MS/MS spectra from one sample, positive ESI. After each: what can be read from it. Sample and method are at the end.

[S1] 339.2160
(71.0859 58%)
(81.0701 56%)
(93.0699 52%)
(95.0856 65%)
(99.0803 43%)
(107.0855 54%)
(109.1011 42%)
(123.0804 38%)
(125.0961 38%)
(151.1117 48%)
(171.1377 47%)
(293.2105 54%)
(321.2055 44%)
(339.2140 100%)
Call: Level 3: related to FA 18:3;O, with +CO2 (+43.9898 Da). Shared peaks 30, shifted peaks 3. So [M+H]+ of C19H30O5. Treat the relationship as a lead only. RT = 4.5 min.
Peak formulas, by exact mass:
- 339.2140: C19H31O5+ (precursor)
- 321.2055: C19H29O4+ (H2O lost)
- 151.1117: C10H15O+
- 109.1011: C8H13+
- 107.0855: C8H11+
- 99.0803: C6H11O+
- 95.0856: C7H11+
- 93.0699: C7H9+
- 81.0701: C6H9+
- 71.0859: C5H11+

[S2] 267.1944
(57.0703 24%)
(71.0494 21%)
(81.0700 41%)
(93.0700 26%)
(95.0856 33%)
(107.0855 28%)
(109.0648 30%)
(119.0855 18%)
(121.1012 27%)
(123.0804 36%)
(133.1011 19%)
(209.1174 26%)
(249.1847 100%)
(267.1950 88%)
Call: The ion is C16H27O3+. RT = 4.6 min.
Peak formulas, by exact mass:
- 267.1950: C16H27O3+ (precursor)
- 249.1847: C16H25O2+ (H2O lost)
- 209.1174: C12H17O3+ (C4H10 lost)
- 119.0855: C9H11+
- 109.0648: C7H9O+
- 107.0855: C8H11+
- 95.0856: C7H11+
- 93.0700: C7H9+
- 81.0700: C6H9+
- 71.0494: C4H7O+
- 57.0703: C4H9+

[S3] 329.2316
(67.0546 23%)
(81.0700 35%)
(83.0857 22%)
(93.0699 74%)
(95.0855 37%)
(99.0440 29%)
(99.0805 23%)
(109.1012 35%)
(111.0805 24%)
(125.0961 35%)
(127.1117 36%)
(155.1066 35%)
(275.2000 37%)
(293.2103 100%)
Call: The ion is C18H33O5+. RT = 4.6 min.
Peak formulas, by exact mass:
- 293.2103: C18H29O3+ (2 H2O lost)
- 275.2000: C18H27O2+ (3 H2O lost)
- 155.1066: C9H15O2+
- 127.1117: C8H15O+
- 111.0805: C7H11O+
- 109.1012: C8H13+
- 99.0805: C6H11O+
- 99.0440: C5H7O2+
- 95.0855: C7H11+
- 93.0699: C7H9+
- 83.0857: C6H11+
- 81.0700: C6H9+
- 67.0546: C5H7+

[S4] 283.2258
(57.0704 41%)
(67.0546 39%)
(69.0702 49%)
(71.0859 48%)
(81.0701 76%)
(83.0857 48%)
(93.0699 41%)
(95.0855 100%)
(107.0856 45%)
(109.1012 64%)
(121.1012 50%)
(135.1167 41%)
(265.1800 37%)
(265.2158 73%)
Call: The ion is C17H31O3+. RT = 4.6 min.
Peak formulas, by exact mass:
- 265.2158: C17H29O2+ (H2O lost)
- 135.1167: C10H15+
- 109.1012: C8H13+
- 107.0856: C8H11+
- 95.0855: C7H11+
- 93.0699: C7H9+
- 83.0857: C6H11+
- 81.0701: C6H9+
- 71.0859: C5H11+
- 69.0702: C5H9+
- 67.0546: C5H7+
- 57.0704: C4H9+

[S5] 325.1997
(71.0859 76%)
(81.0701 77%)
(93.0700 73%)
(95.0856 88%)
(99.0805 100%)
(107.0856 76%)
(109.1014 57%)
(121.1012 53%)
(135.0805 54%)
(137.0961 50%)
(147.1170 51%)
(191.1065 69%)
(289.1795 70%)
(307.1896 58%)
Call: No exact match. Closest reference: FA 18:3;O2 ([M+H-H2O]+ 293.2111), shifted by +31.9898 (+O2). (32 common, 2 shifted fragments) Ion formula C18H29O5+. The link is tentative. RT = 4.6 min.
Peak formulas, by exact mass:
- 307.1896: C18H27O4+ (H2O lost)
- 191.1065: C12H15O2+
- 147.1170: C11H15+
- 137.0961: C9H13O+
- 109.1014: C8H13+
- 107.0856: C8H11+
- 95.0856: C7H11+
- 93.0700: C7H9+
- 81.0701: C6H9+

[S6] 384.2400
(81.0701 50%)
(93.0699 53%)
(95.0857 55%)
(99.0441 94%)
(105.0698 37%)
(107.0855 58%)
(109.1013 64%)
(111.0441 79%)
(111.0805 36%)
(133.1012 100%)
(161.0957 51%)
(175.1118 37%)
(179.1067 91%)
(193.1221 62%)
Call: C20H34NO6+ fits the precursor and fragments; [M+NH4]+ of C20H30O6. Structure not assigned. RT = 4.6 min.
Peak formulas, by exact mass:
- 193.1221: C12H17O2+
- 179.1067: C11H15O2+
- 175.1118: C12H15O+
- 161.0957: C11H13O+
- 111.0805: C7H11O+
- 111.0441: C6H7O2+
- 109.1013: C8H13+
- 107.0855: C8H11+
- 105.0698: C8H9+
- 99.0441: C5H7O2+
- 95.0857: C7H11+
- 93.0699: C7H9+
- 81.0701: C6H9+

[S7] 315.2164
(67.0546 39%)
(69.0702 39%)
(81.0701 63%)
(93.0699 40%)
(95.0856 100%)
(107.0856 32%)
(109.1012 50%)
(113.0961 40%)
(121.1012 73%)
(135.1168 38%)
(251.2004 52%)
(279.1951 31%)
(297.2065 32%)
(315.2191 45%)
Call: The ion is C17H31O5+. RT = 4.6 min.
Peak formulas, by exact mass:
- 315.2191: C17H31O5+ (precursor)
- 297.2065: C17H29O4+ (H2O lost)
- 279.1951: C17H27O3+ (2 H2O lost)
- 251.2004: C16H27O2+ (CH2O2 + H2O lost)
- 135.1168: C10H15+
- 113.0961: C7H13O+
- 109.1012: C8H13+
- 107.0856: C8H11+
- 95.0856: C7H11+
- 93.0699: C7H9+
- 81.0701: C6H9+
- 69.0702: C5H9+
- 67.0546: C5H7+

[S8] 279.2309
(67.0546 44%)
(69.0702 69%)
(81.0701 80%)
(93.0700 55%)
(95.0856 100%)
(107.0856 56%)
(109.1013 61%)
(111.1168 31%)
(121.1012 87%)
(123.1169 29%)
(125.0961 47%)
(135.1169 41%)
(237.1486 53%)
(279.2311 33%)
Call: The ion is C18H31O2+. RT = 4.6 min.
Peak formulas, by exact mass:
- 279.2311: C18H31O2+ (precursor)
- 135.1169: C10H15+
- 123.1169: C9H15+
- 111.1168: C8H15+
- 109.1013: C8H13+
- 107.0856: C8H11+
- 95.0856: C7H11+
- 93.0700: C7H9+
- 81.0701: C6H9+
- 69.0702: C5H9+
- 67.0546: C5H7+

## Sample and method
Sample origin: Homo sapiens
Acquired on: Q Exactive
Clinical group: healthy
Method: C18 positive ESI, Q Exactive
Material: anal region
Extract: ethanol-water (9:1)
Project: Amerindians UrbanizationGradient
Tags: feces, urine, skin, urban
